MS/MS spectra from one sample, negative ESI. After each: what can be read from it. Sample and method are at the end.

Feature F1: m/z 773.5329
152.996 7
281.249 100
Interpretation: phosphatidylglycerol (or its isomer BMP); PG 18:1_18:1; C42H79O10P; [M-H]-. Chain lengths come from the fragments; sn-positions and double-bond positions are open. tR 65 s. CE 77.
Peaks:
  152.996 C3H6O5P-
  281.249 C18H33O2-

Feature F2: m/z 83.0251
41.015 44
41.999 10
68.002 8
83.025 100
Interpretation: Likely formula C3H4N2O ([M-H]-, ion C3H3N2O-). (p = 0.99). tR 64 s. CE 77.
Candidates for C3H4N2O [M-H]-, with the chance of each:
  N-cyanoacetamide, CC(=O)NC#N (30%)
  not listed (70%)
Peaks:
  41.999 CNO- (C2H3N lost)
  68.002 C2N2O-•
  83.025 precursor

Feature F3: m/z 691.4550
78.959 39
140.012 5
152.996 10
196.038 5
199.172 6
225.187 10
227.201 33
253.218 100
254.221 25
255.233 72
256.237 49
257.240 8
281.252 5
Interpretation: Head-group and chain ions give phosphatidylglycerol (or its isomer BMP): PG 14:0_16:1, C36H69O10P, [M-H]-. Chain lengths come from the fragments; sn-positions and double-bond positions are open. tR 64 s. CE 77.
Peaks:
  78.959 O3P-
  152.996 C3H6O5P-
  225.187 C14H25O2-
  227.201 C14H27O2-
  253.218 C16H29O2-
  255.233 C16H31O2-

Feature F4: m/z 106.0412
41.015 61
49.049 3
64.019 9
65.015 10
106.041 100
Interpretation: Likely formula C5H5N3 ([M-H]-, ion C5H4N3-). (p = 0.90). tR 65 s. CE 77.
Candidates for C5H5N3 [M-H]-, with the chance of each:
  5-ethynyl-1H-imidazol-2-amine, C#Cc1cnc(N)[nH]1 (11%)
  CC(CC#N)=NC#N (in silico) (4%)
  not listed (85%)
Peaks:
  64.019 C4H2N- (CH2N2 lost)
  65.015 C3HN2- (C2H3N lost)
  106.041 precursor

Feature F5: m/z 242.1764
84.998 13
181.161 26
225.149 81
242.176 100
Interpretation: Ion formula C13H24NO3-; adduct and structure open. (p = 0.97). tR 65 s. CE 77.
Candidates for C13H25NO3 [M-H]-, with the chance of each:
  2-amino-8-oxotridecanoic acid, CCCCCC(=O)CCCCCC(N)C(=O)O (6%)
  Val-C8:0, CCCCCCCC(=O)NC(C(=O)O)C(C)C (3%)
  2-amino-4-oxotridecanoic acid, CCCCCCCCCC(=O)CC(N)C(=O)O (3%)
  3-amino-5-methyl-4-oxo-5-propylnonanoic acid, CCCCC(C)(CCC)C(=O)C(N)CC(=O)O (3%)
  not listed (85%)
Peaks:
  181.161 C12H21O- (CH3NO2 lost)
  225.149 C13H21O3- (NH3 lost)
  242.176 precursor

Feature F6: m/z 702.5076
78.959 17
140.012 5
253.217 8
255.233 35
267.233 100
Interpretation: Level 3: PE 16:0_17:1 | C38H74NO8P | [M-H]-. Double-bond positions are not determined. tR 65 s. CE 77.
Peaks:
  78.959 O3P-
  140.012 C2H7NO4P-
  253.217 C16H29O2-
  255.233 C16H31O2-
  267.233 C17H31O2-

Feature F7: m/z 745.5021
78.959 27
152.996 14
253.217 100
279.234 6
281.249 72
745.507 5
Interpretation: [M-H]- of PG 16:1_18:1, C40H75O10P (rule-based lipid annotation). Chain lengths come from the fragments; sn-positions and double-bond positions are open. tR 64 s. CE 77.
Peaks:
  78.959 O3P-
  152.996 C3H6O5P-
  253.217 C16H29O2-
  279.234 C18H31O2-
  281.249 C18H33O2-
  745.507 precursor

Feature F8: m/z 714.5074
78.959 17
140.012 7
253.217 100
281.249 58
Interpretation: Lipid: PE 16:1_18:1 (C39H74NO8P, [M-H]-). Double-bond positions are not determined. tR 66 s. CE 77.
Peaks:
  78.959 O3P-
  140.012 C2H7NO4P-
  253.217 C16H29O2-
  281.249 C18H33O2-

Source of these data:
Species: Escherichia coli
MS platform: Thermo Orbitrap Exploris 240
Time: 0 h
Material: bacterial cell pellet
Dose: 4x MIC
Strain: clinical isolate
Title: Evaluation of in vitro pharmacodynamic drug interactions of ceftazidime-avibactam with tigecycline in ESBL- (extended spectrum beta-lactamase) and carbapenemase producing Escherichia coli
